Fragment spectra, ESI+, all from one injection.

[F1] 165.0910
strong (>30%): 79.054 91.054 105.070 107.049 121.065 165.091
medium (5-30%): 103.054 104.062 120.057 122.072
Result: Ion formula C10H13O2+; adduct and structure open. Confidence 1.00. RT = 8.7 min.
Fragment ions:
165.091 = precursor
122.072 = C8H10O+•
121.065 = C8H9O+ (C2H4O lost)
120.057 = C8H8O+•
107.049 = C7H7O+ (C3H6O lost)
105.070 = C8H9+ (C2H4O2 lost)
104.062 = C8H8+•
103.054 = C8H7+ (C2H6O2 lost)
91.054 = C7H7+ (C3H6O2 lost)
79.054 = C6H7+ (C4H6O2 lost)

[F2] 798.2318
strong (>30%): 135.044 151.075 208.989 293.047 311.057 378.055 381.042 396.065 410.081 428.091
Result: No annotation. RT = 8.7 min

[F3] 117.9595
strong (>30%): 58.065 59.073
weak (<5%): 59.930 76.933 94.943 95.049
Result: No confident match or formula. RT = 8.7 min

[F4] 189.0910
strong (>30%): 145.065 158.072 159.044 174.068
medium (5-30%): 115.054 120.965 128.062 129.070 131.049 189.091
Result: Ion formula C12H13O2+; adduct and structure open. Confidence 1.00. RT = 8.7 min.
Fragment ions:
189.091 = precursor
174.068 = C11H10O2+•
159.044 = C10H7O2+ (C2H6 lost)
158.072 = C11H10O+•
145.065 = C10H9O+ (C2H4O lost)
131.049 = C9H7O+ (C3H6O lost)
129.070 = C10H9+ (C2H4O2 lost)
128.062 = C10H8+•
115.054 = C9H7+ (C3H6O2 lost)

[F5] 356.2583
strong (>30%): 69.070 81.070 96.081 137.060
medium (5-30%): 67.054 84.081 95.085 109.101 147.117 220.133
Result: Best ion formula, uncertain: C23H34NO2+. Confidence 0.83. RT = 8.9 min.
Fragment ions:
220.133 = C13H18NO2+ (C10H16 lost)
147.117 = C11H15+
137.060 = C8H9O2+
109.101 = C8H13+
96.081 = C6H10N+
95.085 = C7H11+
84.081 = C5H10N+
81.070 = C6H9+
69.070 = C5H9+
67.054 = C5H7+

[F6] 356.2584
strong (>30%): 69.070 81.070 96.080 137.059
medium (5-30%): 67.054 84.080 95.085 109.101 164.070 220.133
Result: Best ion formula, uncertain: C23H34NO2+. Confidence 0.83. RT = 8.9 min.
Fragment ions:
220.133 = C13H18NO2+ (C10H16 lost)
164.070 = C9H10NO2+ (C14H24 lost)
137.059 = C8H9O2+
109.101 = C8H13+
96.080 = C6H10N+
95.085 = C7H11+
84.080 = C5H10N+
81.070 = C6H9+
69.070 = C5H9+
67.054 = C5H7+

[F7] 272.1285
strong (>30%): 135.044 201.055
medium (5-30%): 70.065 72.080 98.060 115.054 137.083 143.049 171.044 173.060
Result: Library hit: Piperyline; C16H17NO3; [M+H]+; O=C(C=CC=Cc1ccc2c(c1)OCO2)N1CCCC1. Compound class: Organoheterocyclic compounds / Benzodioxoles. RT = 9.0 min.
Fragment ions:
201.055 = C12H9O3+ (piece *C(=O)C=CC=Cc1ccc2c(c1)OCO2)
173.060 = C11H9O2+ (piece *C=CC=Cc1ccc2c(c1)OCO2)
171.044 = C11H7O2+ (C5H11NO lost)
143.049 = C10H7O+ (C6H11NO2 lost)
135.044 = C8H7O2+ (C8H11NO lost)
115.054 = C9H7+ (C7H11NO3 lost)
98.060 = C5H8NO+ (piece *C(=O)N1CCCC1)

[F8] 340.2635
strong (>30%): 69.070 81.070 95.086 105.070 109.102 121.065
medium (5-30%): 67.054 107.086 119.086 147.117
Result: Likely formula C23H33NO ([M+H]+, ion C23H34NO+). Class: Prenol lipids. Confidence 0.95. RT = 9.0 min.
Fragment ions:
147.117 = C11H15+ (C12H19NO lost)
121.065 = C8H9O+
119.086 = C9H11+
109.102 = C8H13+
107.086 = C8H11+
105.070 = C8H9+
95.086 = C7H11+
81.070 = C6H9+
69.070 = C5H9+
67.054 = C5H7+
Chance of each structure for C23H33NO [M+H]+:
0.14 CC(C)=CCCC(C)=CCCC(C)=CC=NCCc1ccc(O)cc1 (in silico)
0.86 none of these

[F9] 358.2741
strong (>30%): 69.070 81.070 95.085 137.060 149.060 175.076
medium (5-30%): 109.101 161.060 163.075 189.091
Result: Likely formula C23H35NO2 ([M+H]+, ion C23H36NO2+). Class: Prenol lipids. Confidence 0.95. RT = 9.1 min.
Fragment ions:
189.091 = C12H13O2+ (C11H23N lost)
175.076 = C11H11O2+ (C12H25N lost)
163.075 = C10H11O2+ (C13H25N lost)
161.060 = C10H9O2+ (C13H27N lost)
149.060 = C9H9O2+
137.060 = C8H9O2+
109.101 = C8H13+
95.085 = C7H11+
81.070 = C6H9+
69.070 = C5H9+

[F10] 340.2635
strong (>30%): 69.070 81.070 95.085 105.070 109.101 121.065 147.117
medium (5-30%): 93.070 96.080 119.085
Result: Ion formula C23H34NO+; adduct and structure open. Class: Prenol lipids. Confidence 1.00. RT = 9.1 min.
Fragment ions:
147.117 = C11H15+ (C12H19NO lost)
121.065 = C8H9O+
119.085 = C9H11+
109.101 = C8H13+
105.070 = C8H9+
96.080 = C6H10N+
95.085 = C7H11+
93.070 = C7H9+
81.070 = C6H9+
69.070 = C5H9+

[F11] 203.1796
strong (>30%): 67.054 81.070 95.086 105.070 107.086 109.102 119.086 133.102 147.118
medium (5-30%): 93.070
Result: Ion formula C15H23+; adduct and structure open. Confidence 1.00. RT = 9.1 min.
Fragment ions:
133.102 = C10H13+ (C5H10 lost)
119.086 = C9H11+ (C6H12 lost)
109.102 = C8H13+ (C7H10 lost)
107.086 = C8H11+ (C7H12 lost)
105.070 = C8H9+ (C7H14 lost)
95.086 = C7H11+ (C8H12 lost)
93.070 = C7H9+ (C8H14 lost)
81.070 = C6H9+ (C9H14 lost)
67.054 = C5H7+ (C10H16 lost)

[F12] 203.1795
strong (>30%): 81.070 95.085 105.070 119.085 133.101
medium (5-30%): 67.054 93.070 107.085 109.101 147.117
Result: Ion formula C15H23+; adduct and structure open. Confidence 1.00. RT = 9.2 min.
Fragment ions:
147.117 = C11H15+ (C4H8 lost)
133.101 = C10H13+ (C5H10 lost)
119.085 = C9H11+ (C6H12 lost)
109.101 = C8H13+ (C7H10 lost)
107.085 = C8H11+ (C7H12 lost)
105.070 = C8H9+ (C7H14 lost)
95.085 = C7H11+ (C8H12 lost)
93.070 = C7H9+ (C8H14 lost)
81.070 = C6H9+ (C9H14 lost)
67.054 = C5H7+ (C10H16 lost)

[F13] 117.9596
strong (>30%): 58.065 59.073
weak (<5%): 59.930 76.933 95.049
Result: Unknown. RT = 9.2 min

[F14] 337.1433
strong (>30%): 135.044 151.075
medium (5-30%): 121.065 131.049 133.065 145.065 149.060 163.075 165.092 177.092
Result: Ion formula C21H21O4+; adduct and structure open. Confidence 0.99. RT = 9.2 min.
Fragment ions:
177.092 = C11H13O2+ (C10H8O2 lost)
165.092 = C10H13O2+ (C11H8O2 lost)
163.075 = C10H11O2+ (C11H10O2 lost)
151.075 = C9H11O2+ (C12H10O2 lost)
149.060 = C9H9O2+ (C12H12O2 lost)
145.065 = C10H9O+ (C11H12O3 lost)
135.044 = C8H7O2+
133.065 = C9H9O+
131.049 = C9H7O+
121.065 = C8H9O+

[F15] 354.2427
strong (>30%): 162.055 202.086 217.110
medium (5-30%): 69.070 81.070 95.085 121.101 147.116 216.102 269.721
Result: Ion formula C23H32NO2+; adduct and structure open. Class: Prenol lipids. Confidence 0.98. RT = 9.2 min.
Fragment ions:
217.110 = C13H15NO2+•
216.102 = C13H14NO2+ (C10H18 lost)
202.086 = C12H12NO2+ (C11H20 lost)
162.055 = C9H8NO2+ (C14H24 lost)
147.116 = C11H15+
121.101 = C9H13+
95.085 = C7H11+
81.070 = C6H9+
69.070 = C5H9+

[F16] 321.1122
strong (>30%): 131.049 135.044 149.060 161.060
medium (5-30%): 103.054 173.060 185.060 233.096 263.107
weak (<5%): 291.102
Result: Ion formula C20H17O4+; adduct and structure open. Confidence 0.99. RT = 9.3 min.
Fragment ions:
263.107 = C18H15O2+ (C2H2O2 lost)
233.096 = C17H13O+ (C3H4O3 lost)
185.060 = C12H9O2+ (C8H8O2 lost)
173.060 = C11H9O2+ (C9H8O2 lost)
161.060 = C10H9O2+ (C10H8O2 lost)
149.060 = C9H9O2+ (C11H8O2 lost)
135.044 = C8H7O2+ (C12H10O2 lost)
131.049 = C9H7O+ (C11H10O3 lost)
103.054 = C8H7+

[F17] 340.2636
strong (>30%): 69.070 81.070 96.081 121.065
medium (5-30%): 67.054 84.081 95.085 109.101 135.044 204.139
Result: Likely formula C23H33NO ([M+H]+, ion C23H34NO+). Class: Prenol lipids. Confidence 0.95. RT = 9.3 min.
Fragment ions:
204.139 = C13H18NO+ (C10H16 lost)
121.065 = C8H9O+
109.101 = C8H13+
96.081 = C6H10N+
95.085 = C7H11+
84.081 = C5H10N+
81.070 = C6H9+
69.070 = C5H9+
67.054 = C5H7+
Chance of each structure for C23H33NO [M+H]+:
0.14 CC(C)=CCCC(C)=CCCC(C)=CC=NCCc1ccc(O)cc1 (in silico)
0.86 none of these

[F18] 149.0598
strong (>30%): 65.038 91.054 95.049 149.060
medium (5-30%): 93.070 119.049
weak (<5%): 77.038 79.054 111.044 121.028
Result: Ion formula C9H9O2+; adduct and structure open. Confidence 1.00. RT = 9.3 min.
Fragment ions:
149.060 = precursor
121.028 = C7H5O2+ (C2H4 lost)
119.049 = C8H7O+ (CH2O lost)
95.049 = C6H7O+ (C3H2O lost)
93.070 = C7H9+ (C2O2 lost)
91.054 = C7H7+ (C2H2O2 lost)
79.054 = C6H7+ (C3H2O2 lost)
65.038 = C5H5+ (C4H4O2 lost)

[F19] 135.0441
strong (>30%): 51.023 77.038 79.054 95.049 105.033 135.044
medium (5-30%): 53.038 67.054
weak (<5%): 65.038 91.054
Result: Ion formula C8H7O2+; adduct and structure open. Possibly formed in the source. Confidence 1.00. RT = 9.3 min.
Fragment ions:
135.044 = precursor
105.033 = C7H5O+ (CH2O lost)
91.054 = C7H7+ (CO2 lost)
79.054 = C6H7+ (C2O2 lost)
77.038 = C6H5+ (C2H2O2 lost)
53.038 = C4H5+ (C4H2O2 lost)
51.023 = C4H3+ (C4H4O2 lost)

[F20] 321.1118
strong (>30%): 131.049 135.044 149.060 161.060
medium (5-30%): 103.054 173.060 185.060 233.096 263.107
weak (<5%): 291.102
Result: Ion formula C20H17O4+; adduct and structure open. Confidence 0.99. RT = 9.3 min.
Fragment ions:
291.102 = C19H15O3+ (CH2O lost)
263.107 = C18H15O2+ (C2H2O2 lost)
233.096 = C17H13O+ (C3H4O3 lost)
185.060 = C12H9O2+ (C8H8O2 lost)
173.060 = C11H9O2+ (C9H8O2 lost)
161.060 = C10H9O2+ (C10H8O2 lost)
149.060 = C9H9O2+ (C11H8O2 lost)
135.044 = C8H7O2+ (C12H10O2 lost)
131.049 = C9H7O+ (C11H10O3 lost)
103.054 = C8H7+

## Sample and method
Organism: Piper
Mass spectrometer: Orbitrap ID-X
Preparation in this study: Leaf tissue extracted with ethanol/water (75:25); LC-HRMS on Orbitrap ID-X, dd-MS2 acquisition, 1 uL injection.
Sample: material: leaf; extract: ethanol/water 75:25; method: LC-HRMS Orbitrap ID-X, dd-MS2, 1 uL injection
Study: Piper Plants LC-HRMS Screening
